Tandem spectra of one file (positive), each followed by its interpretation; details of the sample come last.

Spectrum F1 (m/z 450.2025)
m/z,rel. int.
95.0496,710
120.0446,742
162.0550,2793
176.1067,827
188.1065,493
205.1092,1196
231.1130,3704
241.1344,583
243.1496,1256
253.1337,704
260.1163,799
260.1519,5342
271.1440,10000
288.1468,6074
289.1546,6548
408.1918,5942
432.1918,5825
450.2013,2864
Ion formula C25H28N3O5+; adduct and structure open. (p = 0.99). Observed at 7.5 min.
Assigned peaks: 450.2013 C25H28N3O5+ (precursor); 432.1918 C25H26N3O4+ (H2O lost); 408.1918 C23H26N3O4+ (C2H2O lost); 289.1546 C16H21N2O3+; 288.1468 C16H20N2O3+•; 271.1440 C16H19N2O2+; 260.1519 C15H20N2O2+•; 253.1337 C16H17N2O+; 243.1496 C15H19N2O+; 241.1344 C15H17N2O+; 231.1130 C13H15N2O2+; 205.1092 C12H15NO2+•; 188.1065 C12H14NO+; 176.1067 C11H14NO+; 162.0550 C9H8NO2+; 120.0446 C7H6NO+; 95.0496 C6H7O+

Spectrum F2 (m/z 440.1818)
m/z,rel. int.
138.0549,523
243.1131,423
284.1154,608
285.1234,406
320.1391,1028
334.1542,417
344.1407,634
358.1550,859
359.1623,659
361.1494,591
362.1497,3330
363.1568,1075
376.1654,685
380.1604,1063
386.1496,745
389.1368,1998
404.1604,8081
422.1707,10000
Likely formula C23H25N3O6 ([M+H]+, ion C23H26N3O6+). (p = 0.95). Observed at 7.5 min.
Assigned peaks: 422.1707 C23H24N3O5+ (H2O lost); 404.1604 C23H22N3O4+ (2 H2O lost); 389.1368 C22H19N3O4+•; 386.1496 C23H20N3O3+ (3 H2O lost); 380.1604 C21H22N3O4+ (C2H4O2 lost); 376.1654 C22H22N3O3+ (CH2O2 + H2O lost); 362.1497 C21H20N3O3+ (C2H6O3 lost); 358.1550 C22H20N3O2+ (CH6O4 lost); 344.1407 C21H18N3O2+ (C2H8O4 lost); 320.1391 C19H18N3O2+; 285.1234 C16H17N2O3+; 243.1131 C14H15N2O2+; 138.0549 C7H8NO2+

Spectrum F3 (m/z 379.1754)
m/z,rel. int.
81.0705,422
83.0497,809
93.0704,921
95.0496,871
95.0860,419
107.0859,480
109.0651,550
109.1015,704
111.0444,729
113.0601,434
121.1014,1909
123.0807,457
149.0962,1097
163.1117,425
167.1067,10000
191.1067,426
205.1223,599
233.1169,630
Likely formula C20H26O7 ([M+H]+, ion C20H27O7+). (p = 0.91). Observed at 7.5 min.
Assigned peaks: 233.1169 C14H17O3+; 205.1223 C13H17O2+; 191.1067 C12H15O2+; 167.1067 C10H15O2+; 163.1117 C11H15O+; 113.0601 C6H9O2+; 111.0444 C6H7O2+; 109.1015 C8H13+; 109.0651 C7H9O+; 107.0859 C8H11+; 95.0860 C7H11+; 95.0496 C6H7O+; 93.0704 C7H9+; 83.0497 C5H7O+; 81.0705 C6H9+

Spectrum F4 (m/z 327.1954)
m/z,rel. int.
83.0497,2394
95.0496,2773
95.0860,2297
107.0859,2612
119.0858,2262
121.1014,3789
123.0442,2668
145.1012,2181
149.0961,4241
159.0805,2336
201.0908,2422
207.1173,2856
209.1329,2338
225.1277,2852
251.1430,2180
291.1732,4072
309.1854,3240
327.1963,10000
Ion formula C21H27O3+; adduct and structure open. (p = 1.00). Observed at 7.7 min.
Assigned peaks: 327.1963 C21H27O3+ (precursor); 309.1854 C21H25O2+ (H2O lost); 251.1430 C18H19O+ (C3H8O2 lost); 225.1277 C16H17O+; 209.1329 C16H17+; 207.1173 C16H15+; 201.0908 C13H13O2+; 159.0805 C11H11O+; 123.0442 C7H7O2+; 119.0858 C9H11+; 107.0859 C8H11+; 95.0860 C7H11+; 95.0496 C6H7O+; 83.0497 C5H7O+

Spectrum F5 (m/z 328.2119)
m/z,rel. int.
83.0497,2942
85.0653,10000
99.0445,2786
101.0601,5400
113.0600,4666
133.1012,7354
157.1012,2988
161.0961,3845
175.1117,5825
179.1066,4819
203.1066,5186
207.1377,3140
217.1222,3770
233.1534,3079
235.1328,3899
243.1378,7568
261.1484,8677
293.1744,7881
Likely formula C17H26O5 ([M+NH4]+, ion C17H30NO5+). (p = 0.98). Observed at 7.5 min.
Assigned peaks: 293.1744 C17H25O4+ (H2O + NH3 lost); 261.1484 C16H21O3+ (CH9NO2 lost); 243.1378 C16H19O2+ (CH11NO3 lost); 235.1328 C14H19O3+ (C3H11NO2 lost); 233.1534 C15H21O2+ (C2H9NO3 lost); 217.1222 C14H17O2+; 207.1377 C13H19O2+; 179.1066 C11H15O2+; 175.1117 C12H15O+; 161.0961 C11H13O+; 157.1012 C12H13+; 113.0600 C6H9O2+; 101.0601 C5H9O2+; 99.0445 C5H7O2+; 85.0653 C5H9O+; 83.0497 C5H7O+

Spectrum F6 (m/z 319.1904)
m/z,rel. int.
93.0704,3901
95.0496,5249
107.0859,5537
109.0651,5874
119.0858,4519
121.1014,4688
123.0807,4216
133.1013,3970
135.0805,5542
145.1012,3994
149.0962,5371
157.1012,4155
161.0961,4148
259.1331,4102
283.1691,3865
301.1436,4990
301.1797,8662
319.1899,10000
Ion formula C19H27O4+; adduct and structure open. (p = 1.00). Observed at 7.5 min.
Assigned peaks: 319.1899 C19H27O4+ (precursor); 301.1797 C19H25O3+ (H2O lost); 283.1691 C19H23O2+ (2 H2O lost); 259.1331 C16H19O3+ (C3H8O lost); 161.0961 C11H13O+; 157.1012 C12H13+; 119.0858 C9H11+; 109.0651 C7H9O+; 107.0859 C8H11+; 95.0496 C6H7O+; 93.0704 C7H9+

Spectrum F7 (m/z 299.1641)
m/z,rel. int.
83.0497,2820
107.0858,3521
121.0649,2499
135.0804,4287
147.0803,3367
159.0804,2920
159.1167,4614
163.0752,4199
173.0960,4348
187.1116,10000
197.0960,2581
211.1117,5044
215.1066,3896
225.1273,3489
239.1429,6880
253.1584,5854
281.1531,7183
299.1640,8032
Ion formula C19H23O3+; adduct and structure open. (p = 1.00). Observed at 7.7 min.
Assigned peaks: 299.1640 C19H23O3+ (precursor); 281.1531 C19H21O2+ (H2O lost); 253.1584 C18H21O+ (CH2O2 lost); 239.1429 C17H19O+ (C2H4O2 lost); 225.1273 C16H17O+ (C3H6O2 lost); 215.1066 C14H15O2+ (C5H8O lost); 211.1117 C15H15O+ (C4H8O2 lost); 197.0960 C14H13O+; 187.1116 C13H15O+; 173.0960 C12H13O+; 163.0752 C10H11O2+; 159.1167 C12H15+; 159.0804 C11H11O+; 147.0803 C10H11O+; 121.0649 C8H9O+; 107.0858 C8H11+; 83.0497 C5H7O+

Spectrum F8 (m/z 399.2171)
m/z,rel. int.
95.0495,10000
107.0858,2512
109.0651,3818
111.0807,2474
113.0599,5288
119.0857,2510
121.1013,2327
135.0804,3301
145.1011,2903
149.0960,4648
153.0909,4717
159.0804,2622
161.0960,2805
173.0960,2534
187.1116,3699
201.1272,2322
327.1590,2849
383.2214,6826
Ion formula C24H31O5+; adduct and structure open. This ion alone may not settle the call. (p = 0.98). Observed at 7.6 min.
Assigned peaks: 327.1590 C20H23O4+ (C4H8O lost); 201.1272 C14H17O+; 187.1116 C13H15O+; 173.0960 C12H13O+; 161.0960 C11H13O+; 159.0804 C11H11O+; 153.0909 C9H13O2+; 119.0857 C9H11+; 113.0599 C6H9O2+; 111.0807 C7H11O+; 109.0651 C7H9O+; 107.0858 C8H11+; 95.0495 C6H7O+

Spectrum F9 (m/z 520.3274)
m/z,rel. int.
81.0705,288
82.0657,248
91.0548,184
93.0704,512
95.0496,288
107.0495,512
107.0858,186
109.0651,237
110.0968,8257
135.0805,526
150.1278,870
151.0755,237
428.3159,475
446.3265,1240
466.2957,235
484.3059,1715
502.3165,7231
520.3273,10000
Ion formula C29H46NO7+; adduct and structure open. (p = 0.94). Observed at 7.5 min.
Assigned peaks: 520.3273 C29H46NO7+ (precursor); 502.3165 C29H44NO6+ (H2O lost); 484.3059 C29H42NO5+ (2 H2O lost); 446.3265 C27H44NO4+ (C2H2O3 lost); 428.3159 C27H42NO3+ (C2H4O4 lost); 150.1278 C10H16N+; 110.0968 C7H12N+; 107.0495 C7H7O+; 93.0704 C7H9+

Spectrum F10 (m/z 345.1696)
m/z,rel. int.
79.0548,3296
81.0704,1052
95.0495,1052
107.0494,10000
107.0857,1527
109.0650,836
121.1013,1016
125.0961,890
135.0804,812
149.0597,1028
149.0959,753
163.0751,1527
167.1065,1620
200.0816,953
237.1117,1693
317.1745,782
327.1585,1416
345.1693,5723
Ion formula C20H25O5+; adduct and structure open. (p = 1.00). Observed at 7.7 min.
Assigned peaks: 345.1693 C20H25O5+ (precursor); 327.1585 C20H23O4+ (H2O lost); 317.1745 C19H25O4+ (CO lost); 237.1117 C13H17O4+; 167.1065 C10H15O2+; 163.0751 C10H11O2+; 149.0597 C9H9O2+; 125.0961 C8H13O+; 109.0650 C7H9O+; 107.0857 C8H11+; 107.0494 C7H7O+; 95.0495 C6H7O+; 81.0704 C6H9+; 79.0548 C6H7+

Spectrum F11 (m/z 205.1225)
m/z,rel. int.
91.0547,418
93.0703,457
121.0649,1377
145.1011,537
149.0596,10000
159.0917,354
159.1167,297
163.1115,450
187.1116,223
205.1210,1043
Ion formula C13H17O2+; adduct and structure open. (p = 1.00). Observed at 7.6 min.
Assigned peaks: 205.1210 C13H17O2+ (precursor); 163.1115 C11H15O+ (C2H2O lost); 149.0596 C9H9O2+ (C4H8 lost); 121.0649 C8H9O+ (C5H8O lost); 93.0703 C7H9+; 91.0547 C7H7+

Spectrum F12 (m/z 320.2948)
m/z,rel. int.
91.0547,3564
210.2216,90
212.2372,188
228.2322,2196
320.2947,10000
Ion formula C21H38NO+; adduct and structure open. (p = 1.00). Observed at 7.8 min.
Candidates for C21H38NO [M]+, with the chance of each: benzyl-(2-hydroxydodecyl)-dimethylazanium, CCCCCCCCCCC(O)C[N+](C)(C)Cc1ccccc1 18%; benzyl-(12-hydroxydodecyl)-dimethylazanium, C[N+](C)(CCCCCCCCCCCCO)Cc1ccccc1 12%; benzyl-(11-hydroxydodecyl)-dimethylazanium, CC(O)CCCCCCCCCC[N+](C)(C)Cc1ccccc1 5%; none of these 65%
Assigned peaks: 320.2947 C21H38NO+ (precursor); 228.2322 C14H30NO+ (C7H8 lost); 212.2372 C14H30N+; 91.0547 C7H7+

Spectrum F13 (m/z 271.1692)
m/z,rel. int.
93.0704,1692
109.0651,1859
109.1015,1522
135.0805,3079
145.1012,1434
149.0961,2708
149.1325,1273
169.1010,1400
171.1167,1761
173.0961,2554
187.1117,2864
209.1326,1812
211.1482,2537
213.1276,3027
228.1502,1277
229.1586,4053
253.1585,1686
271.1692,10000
Ion formula C18H23O2+; adduct and structure open. (p = 0.99). Observed at 7.7 min.
Assigned peaks: 271.1692 C18H23O2+ (precursor); 253.1585 C18H21O+ (H2O lost); 229.1586 C16H21O+ (C2H2O lost); 228.1502 C16H20O+•; 213.1276 C15H17O+ (C3H6O lost); 211.1482 C16H19+ (C2H4O2 lost); 209.1326 C16H17+ (C2H6O2 lost); 187.1117 C13H15O+ (C5H8O lost); 173.0961 C12H13O+ (C6H10O lost); 171.1167 C13H15+; 169.1010 C13H13+; 149.1325 C11H17+; 109.1015 C8H13+; 109.0651 C7H9O+; 93.0704 C7H9+

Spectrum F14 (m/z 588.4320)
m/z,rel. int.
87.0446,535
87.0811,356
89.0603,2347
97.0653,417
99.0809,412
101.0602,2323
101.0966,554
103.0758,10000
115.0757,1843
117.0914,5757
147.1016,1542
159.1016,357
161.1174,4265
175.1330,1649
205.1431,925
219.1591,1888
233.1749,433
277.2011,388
Likely formula C28H58O11 ([M+NH4]+, ion C28H62NO11+). (p = 0.95). Observed at 7.7 min.
Assigned peaks: 233.1749 C12H25O4+; 219.1591 C11H23O4+; 205.1431 C10H21O4+; 175.1330 C9H19O3+; 161.1174 C8H17O3+; 147.1016 C7H15O3+; 117.0914 C6H13O2+; 115.0757 C6H11O2+; 103.0758 C5H11O2+; 101.0966 C6H13O+; 101.0602 C5H9O2+; 99.0809 C6H11O+; 97.0653 C6H9O+; 89.0603 C4H9O2+; 87.0446 C4H7O2+

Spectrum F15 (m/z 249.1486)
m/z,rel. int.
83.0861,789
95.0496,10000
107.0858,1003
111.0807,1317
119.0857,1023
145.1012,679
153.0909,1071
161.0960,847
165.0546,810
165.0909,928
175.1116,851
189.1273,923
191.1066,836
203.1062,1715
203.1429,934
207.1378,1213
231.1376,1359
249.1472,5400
No confident match or formula. Observed at 7.6 min.

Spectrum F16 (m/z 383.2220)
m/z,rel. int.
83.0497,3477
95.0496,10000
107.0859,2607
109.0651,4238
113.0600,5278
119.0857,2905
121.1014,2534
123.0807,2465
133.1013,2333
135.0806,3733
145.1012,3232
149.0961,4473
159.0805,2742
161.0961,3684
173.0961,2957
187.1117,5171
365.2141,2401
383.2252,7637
Unknown. Observed at 7.6 min.

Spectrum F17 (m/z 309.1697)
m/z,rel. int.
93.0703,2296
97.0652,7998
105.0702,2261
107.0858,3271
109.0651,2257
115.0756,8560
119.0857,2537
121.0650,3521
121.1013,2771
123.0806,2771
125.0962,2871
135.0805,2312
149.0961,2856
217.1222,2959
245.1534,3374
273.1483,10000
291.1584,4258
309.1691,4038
Ion formula C17H25O5+; adduct and structure open. (p = 0.99). Observed at 7.5 min.
Assigned peaks: 309.1691 C17H25O5+ (precursor); 291.1584 C17H23O4+ (H2O lost); 273.1483 C17H21O3+ (2 H2O lost); 245.1534 C16H21O2+ (CH2O2 + H2O lost); 217.1222 C14H17O2+ (C3H8O3 lost); 125.0962 C8H13O+; 121.0650 C8H9O+; 119.0857 C9H11+; 115.0756 C6H11O2+; 109.0651 C7H9O+; 107.0858 C8H11+; 105.0702 C8H9+; 97.0652 C6H9O+; 93.0703 C7H9+

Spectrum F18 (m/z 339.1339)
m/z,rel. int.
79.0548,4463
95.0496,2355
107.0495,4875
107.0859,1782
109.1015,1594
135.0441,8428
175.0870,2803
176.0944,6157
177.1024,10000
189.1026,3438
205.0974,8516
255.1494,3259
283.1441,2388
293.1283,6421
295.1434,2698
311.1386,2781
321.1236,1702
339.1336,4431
Likely formula C19H18N2O4 ([M+H]+, ion C19H19N2O4+). (p = 0.86). Observed at 7.8 min.
Assigned peaks: 339.1336 C19H19N2O4+ (precursor); 321.1236 C19H17N2O3+ (H2O lost); 311.1386 C18H19N2O3+ (CO lost); 293.1283 C18H17N2O2+ (CH2O2 lost); 283.1441 C17H19N2O2+ (C2O2 lost); 255.1494 C16H19N2O+ (C3O3 lost); 205.0974 C11H13N2O2+; 189.1026 C11H13N2O+; 177.1024 C10H13N2O+; 176.0944 C10H12N2O+•; 175.0870 C10H11N2O+; 135.0441 C8H7O2+; 109.1015 C8H13+; 107.0859 C8H11+; 107.0495 C7H7O+; 95.0496 C6H7O+; 79.0548 C6H7+

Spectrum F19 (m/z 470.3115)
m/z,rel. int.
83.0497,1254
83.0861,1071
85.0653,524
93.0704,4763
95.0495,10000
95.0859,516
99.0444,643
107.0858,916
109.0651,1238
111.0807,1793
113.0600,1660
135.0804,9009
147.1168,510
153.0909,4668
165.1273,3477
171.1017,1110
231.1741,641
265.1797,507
Likely formula C25H40O7 ([M+NH4]+, ion C25H44NO7+). (p = 0.90). Observed at 7.7 min.
Assigned peaks: 265.1797 C16H25O3+; 231.1741 C16H23O+; 171.1017 C9H15O3+; 165.1273 C11H17O+; 153.0909 C9H13O2+; 147.1168 C11H15+; 113.0600 C6H9O2+; 111.0807 C7H11O+; 109.0651 C7H9O+; 107.0858 C8H11+; 99.0444 C5H7O2+; 95.0859 C7H11+; 95.0495 C6H7O+; 93.0704 C7H9+; 85.0653 C5H9O+; 83.0861 C6H11+; 83.0497 C5H7O+

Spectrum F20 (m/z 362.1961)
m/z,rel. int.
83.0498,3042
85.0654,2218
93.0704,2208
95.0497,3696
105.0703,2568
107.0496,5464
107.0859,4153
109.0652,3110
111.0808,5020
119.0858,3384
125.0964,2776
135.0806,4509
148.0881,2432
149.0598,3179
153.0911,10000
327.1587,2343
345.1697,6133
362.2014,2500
Likely formula C20H24O5 ([M+NH4]+, ion C20H28NO5+). (p = 0.96). Observed at 7.7 min.
Assigned peaks: 345.1697 C20H25O5+ (NH3 lost); 327.1587 C20H23O4+ (H2O + NH3 lost); 153.0911 C9H13O2+; 149.0598 C9H9O2+; 148.0881 C10H12O+•; 125.0964 C8H13O+; 119.0858 C9H11+; 111.0808 C7H11O+; 109.0652 C7H9O+; 107.0859 C8H11+; 107.0496 C7H7O+; 105.0703 C8H9+; 95.0497 C6H7O+; 93.0704 C7H9+; 85.0654 C5H9O+; 83.0498 C5H7O+

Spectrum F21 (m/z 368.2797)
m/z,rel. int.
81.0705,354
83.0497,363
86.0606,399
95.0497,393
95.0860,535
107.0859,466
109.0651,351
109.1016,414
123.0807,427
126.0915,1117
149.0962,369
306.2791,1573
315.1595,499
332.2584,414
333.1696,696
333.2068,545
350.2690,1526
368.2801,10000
Ion formula C21H38NO4+; adduct and structure open. (p = 0.99). Observed at 7.6 min.
Assigned peaks: 368.2801 C21H38NO4+ (precursor); 350.2690 C21H36NO3+ (H2O lost); 332.2584 C21H34NO2+ (2 H2O lost); 306.2791 C20H36NO+ (CH2O3 lost); 126.0915 C7H12NO+; 109.1016 C8H13+; 109.0651 C7H9O+; 107.0859 C8H11+; 95.0860 C7H11+; 95.0497 C6H7O+; 86.0606 C4H8NO+; 83.0497 C5H7O+; 81.0705 C6H9+

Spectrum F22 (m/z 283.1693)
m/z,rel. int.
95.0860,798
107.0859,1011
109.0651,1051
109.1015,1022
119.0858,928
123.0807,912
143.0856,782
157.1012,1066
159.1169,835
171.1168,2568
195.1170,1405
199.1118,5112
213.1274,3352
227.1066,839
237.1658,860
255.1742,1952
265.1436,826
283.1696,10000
Ion formula C19H23O2+; adduct and structure open. (p = 1.00). Observed at 7.4 min.
Assigned peaks: 283.1696 C19H23O2+ (precursor); 255.1742 C18H23O+ (CO lost); 227.1066 C15H15O2+ (C4H8 lost); 213.1274 C15H17O+ (C4H6O lost); 199.1118 C14H15O+ (C5H8O lost); 195.1170 C15H15+ (C4H8O2 lost); 171.1168 C13H15+; 159.1169 C12H15+; 157.1012 C12H13+; 143.0856 C11H11+; 119.0858 C9H11+; 109.1015 C8H13+; 109.0651 C7H9O+; 107.0859 C8H11+; 95.0860 C7H11+

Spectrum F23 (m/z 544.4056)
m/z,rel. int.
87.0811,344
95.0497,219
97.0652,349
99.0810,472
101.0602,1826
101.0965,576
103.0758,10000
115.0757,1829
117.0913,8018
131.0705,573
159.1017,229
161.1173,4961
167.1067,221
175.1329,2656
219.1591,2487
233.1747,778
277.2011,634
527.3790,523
Likely formula C26H54O10 ([M+NH4]+, ion C26H58NO10+). (p = 0.99). Observed at 7.8 min.
Candidates for C26H54O10 [M+NH4]+, with the chance of each: CC(O)COC(C)COC(C)COC(C)COC(C)COC(C)COC(C)COC(C)COCCO (in silico) 15%; CCOCC(O)COC(C)COC(C)COC(C)COC(C)COC(C)COC(C)COC(C)CO 5%; CC(CO)OCC(C)OCC(C)OCC(C)OCC(C)OCC(C)OCC(C)OCC(C)OCCO (in silico) 5%; none of these 75%
Assigned peaks: 527.3790 C26H55O10+ (NH3 lost); 277.2011 C14H29O5+; 233.1747 C12H25O4+; 219.1591 C11H23O4+; 175.1329 C9H19O3+; 161.1173 C8H17O3+; 131.0705 C6H11O3+; 117.0913 C6H13O2+; 115.0757 C6H11O2+; 103.0758 C5H11O2+; 101.0965 C6H13O+; 101.0602 C5H9O2+; 99.0810 C6H11O+

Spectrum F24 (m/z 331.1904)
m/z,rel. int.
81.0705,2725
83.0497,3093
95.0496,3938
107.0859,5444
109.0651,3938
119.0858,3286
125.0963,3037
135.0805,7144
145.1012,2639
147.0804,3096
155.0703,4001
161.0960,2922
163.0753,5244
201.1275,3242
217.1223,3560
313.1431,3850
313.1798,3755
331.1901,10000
Ion formula C20H27O4+; adduct and structure open. (p = 1.00). Observed at 7.5 min.
Assigned peaks: 331.1901 C20H27O4+ (precursor); 313.1798 C20H25O3+ (H2O lost); 217.1223 C14H17O2+; 201.1275 C14H17O+; 163.0753 C10H11O2+; 161.0960 C11H13O+; 155.0703 C8H11O3+; 147.0804 C10H11O+; 125.0963 C8H13O+; 119.0858 C9H11+; 109.0651 C7H9O+; 107.0859 C8H11+; 95.0496 C6H7O+; 83.0497 C5H7O+; 81.0705 C6H9+

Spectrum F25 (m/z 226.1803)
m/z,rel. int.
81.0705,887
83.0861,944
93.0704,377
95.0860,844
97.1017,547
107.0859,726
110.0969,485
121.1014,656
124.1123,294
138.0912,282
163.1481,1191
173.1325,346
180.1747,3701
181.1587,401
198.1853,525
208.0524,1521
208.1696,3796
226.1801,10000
Ion formula C13H24NO2+; adduct and structure open. (p = 0.99). Observed at 7.5 min.
Assigned peaks: 226.1801 C13H24NO2+ (precursor); 208.1696 C13H22NO+ (H2O lost); 198.1853 C12H24NO+ (CO lost); 181.1587 C12H21O+ (CH3NO lost); 180.1747 C12H22N+ (CH2O2 lost); 173.1325 C13H17+ (2 H2O + NH3 lost); 163.1481 C12H19+ (CH5NO2 lost); 138.0912 C8H12NO+ (C5H12O lost); 124.1123 C8H14N+; 110.0969 C7H12N+; 107.0859 C8H11+; 97.1017 C7H13+; 95.0860 C7H11+; 93.0704 C7H9+; 83.0861 C6H11+; 81.0705 C6H9+

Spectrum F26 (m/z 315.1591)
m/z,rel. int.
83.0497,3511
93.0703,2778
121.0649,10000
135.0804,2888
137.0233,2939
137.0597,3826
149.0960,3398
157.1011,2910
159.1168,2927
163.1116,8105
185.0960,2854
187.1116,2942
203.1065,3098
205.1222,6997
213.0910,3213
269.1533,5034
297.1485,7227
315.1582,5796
Ion formula C19H23O4+; adduct and structure open. (p = 1.00). Observed at 7.7 min.
Assigned peaks: 315.1582 C19H23O4+ (precursor); 297.1485 C19H21O3+ (H2O lost); 269.1533 C18H21O2+ (CH2O2 lost); 213.0910 C14H13O2+; 205.1222 C13H17O2+; 203.1065 C13H15O2+; 187.1116 C13H15O+; 185.0960 C13H13O+; 163.1116 C11H15O+; 159.1168 C12H15+; 157.1011 C12H13+; 137.0597 C8H9O2+; 137.0233 C7H5O3+; 121.0649 C8H9O+; 93.0703 C7H9+; 83.0497 C5H7O+

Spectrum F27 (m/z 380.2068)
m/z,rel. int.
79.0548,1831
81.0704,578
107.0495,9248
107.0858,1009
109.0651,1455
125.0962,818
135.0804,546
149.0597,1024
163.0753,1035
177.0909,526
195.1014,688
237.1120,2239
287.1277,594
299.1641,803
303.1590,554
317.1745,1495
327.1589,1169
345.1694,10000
Likely formula C20H26O6 ([M+NH4]+, ion C20H30NO6+). (p = 0.99). Observed at 7.6 min.
Assigned peaks: 345.1694 C20H25O5+ (H2O + NH3 lost); 327.1589 C20H23O4+ (2 H2O + NH3 lost); 317.1745 C19H25O4+ (CH5NO2 lost); 303.1590 C18H23O4+ (C2H7NO2 lost); 299.1641 C19H23O3+ (CH7NO3 lost); 287.1277 C17H19O4+ (C3H11NO2 lost); 237.1120 C13H17O4+; 195.1014 C11H15O3+; 177.0909 C11H13O2+; 163.0753 C10H11O2+; 149.0597 C9H9O2+; 125.0962 C8H13O+; 109.0651 C7H9O+; 107.0858 C8H11+; 107.0495 C7H7O+; 81.0704 C6H9+; 79.0548 C6H7+

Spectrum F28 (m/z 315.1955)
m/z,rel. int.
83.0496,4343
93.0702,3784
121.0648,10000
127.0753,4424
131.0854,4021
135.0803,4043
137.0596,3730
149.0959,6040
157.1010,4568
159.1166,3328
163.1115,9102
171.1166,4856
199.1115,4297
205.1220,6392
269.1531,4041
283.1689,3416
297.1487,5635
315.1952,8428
Ion formula C20H27O3+; adduct and structure open. (p = 0.99). Observed at 7.7 min.
Assigned peaks: 315.1952 C20H27O3+ (precursor); 283.1689 C19H23O2+ (CH4O lost); 269.1531 C18H21O2+ (C2H6O lost); 205.1220 C13H17O2+; 199.1115 C14H15O+; 171.1166 C13H15+; 163.1115 C11H15O+; 159.1166 C12H15+; 157.1010 C12H13+; 137.0596 C8H9O2+; 131.0854 C10H11+; 127.0753 C7H11O2+; 121.0648 C8H9O+; 93.0702 C7H9+; 83.0496 C5H7O+

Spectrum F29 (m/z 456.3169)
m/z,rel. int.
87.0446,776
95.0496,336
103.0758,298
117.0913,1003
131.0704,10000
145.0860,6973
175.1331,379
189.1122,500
Likely formula C21H42O9 ([M+NH4]+, ion C21H46NO9+). (p = 0.97). Observed at 7.7 min.
Assigned peaks: 189.1122 C9H17O4+; 131.0704 C6H11O3+; 117.0913 C6H13O2+; 87.0446 C4H7O2+

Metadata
Study organism: Bacillariophyta
Instrument: Q Exactive
Preparation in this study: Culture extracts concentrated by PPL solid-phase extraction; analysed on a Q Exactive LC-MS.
Study design: The design appears to include several culture groups (coded 1, 2 and C) with blanks and a pooled QC.
Extract: PPL solid-phase extraction
Title: Non-targeted metabolomics of diatom culture extracts
Keywords: Diatom, Exometabolome, Environmental Metabolomics
Repository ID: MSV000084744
